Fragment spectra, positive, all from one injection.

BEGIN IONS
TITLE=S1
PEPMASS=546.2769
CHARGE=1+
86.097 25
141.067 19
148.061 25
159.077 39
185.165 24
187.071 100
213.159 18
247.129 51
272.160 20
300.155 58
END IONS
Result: Likely formula C23H39N5O10 ([M+H]+, ion C23H40N5O10+). RT = 154 s.
Peak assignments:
272.160 C12H22N3O4+
247.129 C10H19N2O5+
213.159 C11H21N2O2+
187.071 C7H11N2O4+
185.165 C10H21N2O+
159.077 C6H11N2O3+
141.067 C6H9N2O2+
86.097 C5H12N+

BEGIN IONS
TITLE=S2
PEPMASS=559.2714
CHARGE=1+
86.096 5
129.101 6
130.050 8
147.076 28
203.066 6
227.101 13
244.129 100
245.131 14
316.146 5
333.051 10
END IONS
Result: Likely formula C23H38N6O10 ([M+H]+, ion C23H39N6O10+). RT = 127 s.
Peak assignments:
316.146 C8H22N5O8+
244.129 C10H18N3O4+
147.076 C5H11N2O3+
130.050 C5H8NO3+
129.101 C6H13N2O+
86.096 C5H12N+

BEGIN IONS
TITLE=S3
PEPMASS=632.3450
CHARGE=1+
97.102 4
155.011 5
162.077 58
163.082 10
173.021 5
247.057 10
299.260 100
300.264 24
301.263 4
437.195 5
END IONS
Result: Likely formula C27H54NO13P ([M+H]+, ion C27H55NO13P+). RT = 361 s.
Peak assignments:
299.260 C18H35O3+
162.077 C6H12NO4+
97.102 C7H13+

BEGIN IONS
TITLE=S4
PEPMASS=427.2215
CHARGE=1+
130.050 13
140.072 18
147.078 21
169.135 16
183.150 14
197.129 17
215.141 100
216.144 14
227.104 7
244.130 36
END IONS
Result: Ion formula C19H31N4O7+; adduct and structure open. RT = 162 s.
Candidates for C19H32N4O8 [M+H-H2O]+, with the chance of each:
CC(C)C(NC(=O)C1CCCN1C(=O)C(NC(=O)C(N)CCC(=O)O)C(C)O)C(=O)O (in silico) (17%)
not listed (83%)
Peak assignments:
244.130 C10H18N3O4+
227.104 C10H15N2O4+
215.141 C10H19N2O3+
197.129 C10H17N2O2+
183.150 C10H19N2O+
169.135 C9H17N2O+
147.078 C5H11N2O3+
140.072 C7H10NO2+
130.050 C5H8NO3+

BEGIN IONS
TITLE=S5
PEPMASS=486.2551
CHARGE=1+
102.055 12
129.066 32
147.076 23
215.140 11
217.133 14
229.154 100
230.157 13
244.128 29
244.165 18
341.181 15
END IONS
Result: Likely formula C21H35N5O8 ([M+H]+, ion C21H36N5O8+). RT = 117 s.
Peak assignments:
341.181 C15H25N4O5+
244.165 C11H22N3O3+
244.128 C10H18N3O4+
229.154 C11H21N2O3+
217.133 C13H17N2O+
215.140 C10H19N2O3+
147.076 C5H11N2O3+
129.066 C5H9N2O2+
102.055 C4H8NO2+

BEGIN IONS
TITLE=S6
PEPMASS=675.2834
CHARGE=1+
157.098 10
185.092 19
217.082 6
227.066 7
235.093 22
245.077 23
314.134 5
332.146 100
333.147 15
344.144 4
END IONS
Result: Likely formula C27H42N6O14 ([M+H]+, ion C27H43N6O14+). RT = 125 s.
Peak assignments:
185.092 C8H13N2O3+
157.098 C7H13N2O2+

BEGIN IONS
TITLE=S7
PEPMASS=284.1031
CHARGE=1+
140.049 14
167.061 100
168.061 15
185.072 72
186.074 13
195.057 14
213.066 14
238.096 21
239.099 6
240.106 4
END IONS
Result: Likely formula C15H13N3O3 ([M+H]+, ion C15H14N3O3+). RT = 300 s.
Candidates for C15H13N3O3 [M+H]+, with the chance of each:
2-(9H-pyrido[3,4-b]indole-3-carbonylamino)propanoic acid, CC(NC(=O)c1cc2c(cn1)[nH]c1ccccc12)C(=O)O (51%)
CC(NC(=O)c1nccc2c1[nH]c1ccccc12)C(=O)O (in silico) (8%)
not listed (41%)
Peak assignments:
238.096 C14H12N3O+ (loss of CH2O2)
213.066 C12H9N2O2+ (loss of C3H5NO)
195.057 C12H7N2O+ (loss of C3H7NO2)
185.072 C11H9N2O+ (loss of C4H5NO2)
167.061 C11H7N2+
140.049 C10H6N+

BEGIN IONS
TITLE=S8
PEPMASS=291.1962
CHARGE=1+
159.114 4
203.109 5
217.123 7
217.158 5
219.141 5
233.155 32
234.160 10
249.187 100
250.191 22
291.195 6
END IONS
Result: Ion formula C18H27O3+; adduct and structure open. RT = 388 s.
Candidates, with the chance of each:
COC(=O)CC(O)c1cc(C(C)(C)C)c(O)c(C(C)(C)C)c1 as [M+H-H2O]+ (8%)
1-(3,5-ditert-butyl-4-hydroxyphenyl)butane-1,3-dione, CC(=O)CC(=O)c1cc(C(C)(C)C)c(O)c(C(C)(C)C)c1 as [M+H]+ (5%)
not listed (87%)
Peak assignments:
291.195 C18H27O3+ precursor
249.187 C16H25O2+ (loss of C2H2O)
233.155 C15H21O2+ (loss of C3H6O)
217.158 C15H21O+ (loss of C3H6O2)
217.123 C14H17O2+ (loss of C4H10O)
203.109 C13H15O2+ (loss of C5H12O)

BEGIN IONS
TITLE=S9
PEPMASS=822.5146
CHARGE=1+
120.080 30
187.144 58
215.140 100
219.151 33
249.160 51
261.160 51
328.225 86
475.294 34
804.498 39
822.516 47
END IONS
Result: Likely formula C44H67N7O8 ([M+H]+, ion C44H68N7O8+). RT = 327 s.
Peak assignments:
822.516 C44H68N7O8+ precursor
804.498 C44H66N7O7+ (loss of H2O)
261.160 C15H21N2O2+
249.160 C14H21N2O2+
219.151 C13H19N2O+
215.140 C10H19N2O3+
187.144 C9H19N2O2+
120.080 C8H10N+

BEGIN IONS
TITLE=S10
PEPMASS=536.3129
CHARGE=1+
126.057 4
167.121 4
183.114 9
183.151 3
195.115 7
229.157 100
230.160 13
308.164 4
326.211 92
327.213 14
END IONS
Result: Likely formula C26H41N5O7 ([M+H]+, ion C26H42N5O7+). RT = 244 s.
Candidates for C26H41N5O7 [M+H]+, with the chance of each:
CCC(C)C(NC(=O)C1CCCN1C(=O)C1CCCN1C(=O)C(NC(=O)C1CCC(=O)N1)C(C)C)C(=O)O (in silico) (10%)
CC(C)CC(NC(=O)C1CCCN1C(=O)C1CCCN1C(=O)C(NC(=O)C1CCC(=O)N1)C(C)C)C(=O)O (in silico) (6%)
not listed (84%)
Peak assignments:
308.164 C15H22N3O4+
183.114 C9H15N2O2+
126.057 C6H8NO2+

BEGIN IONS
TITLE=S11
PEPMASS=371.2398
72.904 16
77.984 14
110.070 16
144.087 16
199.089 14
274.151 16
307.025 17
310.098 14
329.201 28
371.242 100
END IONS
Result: Unknown. RT = 311 s

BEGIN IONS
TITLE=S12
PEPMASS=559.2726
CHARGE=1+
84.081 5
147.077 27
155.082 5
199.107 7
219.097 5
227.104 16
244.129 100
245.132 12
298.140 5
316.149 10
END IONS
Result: Likely formula C23H38N6O10 ([M+H]+, ion C23H39N6O10+). Likely class: Polypeptides. RT = 124 s.
Peak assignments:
298.140 C13H20N3O5+
244.129 C10H18N3O4+
199.107 C9H15N2O3+
155.082 C7H11N2O2+
147.077 C5H11N2O3+
84.081 C5H10N+

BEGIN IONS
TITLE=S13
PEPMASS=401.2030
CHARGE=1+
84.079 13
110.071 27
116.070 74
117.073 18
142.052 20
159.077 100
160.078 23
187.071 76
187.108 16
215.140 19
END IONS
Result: Likely formula C17H28N4O7 ([M+H]+, ion C17H29N4O7+). RT = 116 s.
Peak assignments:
215.140 C10H19N2O3+
187.108 C8H15N2O3+
187.071 C7H11N2O4+
159.077 C6H11N2O3+
116.070 C5H10NO2+
110.071 C5H8N3+
84.079 C5H10N+

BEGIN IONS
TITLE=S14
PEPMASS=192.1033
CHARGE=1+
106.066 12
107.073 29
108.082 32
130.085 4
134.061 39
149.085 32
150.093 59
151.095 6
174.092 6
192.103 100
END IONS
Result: Ion formula C11H14NO2+; adduct and structure open. RT = 166 s.
Peak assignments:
192.103 C11H14NO2+ precursor
174.092 C11H12NO+ (loss of H2O)
150.093 C9H12NO+ (loss of C2H2O)
134.061 C8H8NO+ (loss of C3H6O)
108.082 C7H10N+ (loss of C4H4O2)
106.066 C7H8N+ (loss of C4H6O2)

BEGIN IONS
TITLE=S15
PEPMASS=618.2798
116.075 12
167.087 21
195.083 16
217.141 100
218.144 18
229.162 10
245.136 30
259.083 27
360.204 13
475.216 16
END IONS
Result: Unassigned. RT = 211 s

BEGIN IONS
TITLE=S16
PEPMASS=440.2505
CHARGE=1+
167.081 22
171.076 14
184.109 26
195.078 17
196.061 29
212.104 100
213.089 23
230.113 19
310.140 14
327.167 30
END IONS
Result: Likely formula C20H33N5O6 ([M+H]+, ion C20H34N5O6+). RT = 156 s.
Candidates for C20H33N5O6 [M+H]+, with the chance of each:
CCC(C)C(N)C(=O)N1CCCC1C(=O)NC(CC(N)=O)C(=O)N1CCCC1C(=O)O (in silico) (7%)
CC(C)CC(N)C(=O)N1CCCC1C(=O)NC(CC(N)=O)C(=O)N1CCCC1C(=O)O (in silico) (5%)
not listed (88%)
Peak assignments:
310.140 C14H20N3O5+
230.113 C9H16N3O4+
212.104 C9H14N3O3+
195.078 C9H11N2O3+
184.109 C8H14N3O2+
171.076 C7H11N2O3+
167.081 C8H11N2O2+

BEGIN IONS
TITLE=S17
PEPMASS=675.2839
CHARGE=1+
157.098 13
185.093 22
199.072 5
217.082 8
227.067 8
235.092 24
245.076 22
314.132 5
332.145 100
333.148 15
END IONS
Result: Likely formula C27H42N6O14 ([M+H]+, ion C27H43N6O14+). RT = 114 s.
Peak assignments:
185.093 C8H13N2O3+
157.098 C7H13N2O2+

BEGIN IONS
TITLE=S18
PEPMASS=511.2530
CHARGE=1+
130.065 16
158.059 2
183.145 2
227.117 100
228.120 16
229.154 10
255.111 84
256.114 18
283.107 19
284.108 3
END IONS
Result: Likely formula C27H34N4O6 ([M+H]+, ion C27H35N4O6+). RT = 269 s.
Peak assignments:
229.154 C11H21N2O3+
227.117 C14H15N2O+
130.065 C9H8N+

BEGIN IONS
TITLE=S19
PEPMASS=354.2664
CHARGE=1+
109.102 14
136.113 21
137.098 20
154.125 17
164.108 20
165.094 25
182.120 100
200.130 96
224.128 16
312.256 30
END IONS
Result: Ion formula C20H36NO4+; adduct and structure open. RT = 406 s.
Peak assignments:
312.256 C18H34NO3+ (loss of C2H2O)
224.128 C12H18NO3+
200.130 C10H18NO3+
182.120 C10H16NO2+
164.108 C10H14NO+
137.098 C9H13O+
136.113 C9H14N+
109.102 C8H13+

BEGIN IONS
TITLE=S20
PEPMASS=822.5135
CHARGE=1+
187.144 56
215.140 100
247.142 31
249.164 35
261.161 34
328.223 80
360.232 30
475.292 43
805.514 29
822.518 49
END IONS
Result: Likely formula C44H67N7O8 ([M+H]+, ion C44H68N7O8+). RT = 324 s.
Peak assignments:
822.518 C44H68N7O8+ precursor
249.164 C19H21+
215.140 C10H19N2O3+
187.144 C9H19N2O2+

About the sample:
Source given for the study: environmental samples
Mass spectrometer: maXis
Preparation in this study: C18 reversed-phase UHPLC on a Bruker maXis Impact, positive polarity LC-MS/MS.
Material: bacterial isolate
Setting: cave
Study: Cave Bacteria Metabolic Profiling
